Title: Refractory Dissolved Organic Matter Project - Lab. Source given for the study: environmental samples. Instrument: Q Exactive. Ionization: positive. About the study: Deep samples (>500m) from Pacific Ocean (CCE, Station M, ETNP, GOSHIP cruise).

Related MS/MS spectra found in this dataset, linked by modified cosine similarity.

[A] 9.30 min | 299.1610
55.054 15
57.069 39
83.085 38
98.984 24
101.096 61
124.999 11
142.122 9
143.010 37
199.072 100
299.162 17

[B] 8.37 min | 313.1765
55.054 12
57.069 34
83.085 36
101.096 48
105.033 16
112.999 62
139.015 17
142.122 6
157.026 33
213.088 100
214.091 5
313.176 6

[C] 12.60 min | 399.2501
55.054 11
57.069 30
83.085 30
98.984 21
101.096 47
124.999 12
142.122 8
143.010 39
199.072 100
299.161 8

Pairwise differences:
C - A: 100.089 (+C6H12O)
B - A: 14.016 (+CH2)

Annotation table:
A: C12H27O6P, seen as [M+H]+. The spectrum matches Bis(2-butoxyethyl) hydrogen phosphate, CCCCOCCOP(=O)(O)OCCOCCCC (MSI level 2).
C: C18H39O7P, seen as [M+H]+; assigned to Tri(butoxyethyl)phosphate, CCCCOCCOP(=O)(OCCOCCCC)OCCOCCCC. Class: Organic phosphoric acids and derivatives.
B: Level 3: related to the [M+H]+ ion of Bis(2-butoxyethyl) hydrogen phosphate, CCCCOCCOP(=O)(O)OCCOCCCC, with +CH2 (+14.0157 Da). That gives C13H29O6P ([M+H]+). Likely change: one more CH2 (methylated form or homolog). The link is tentative.
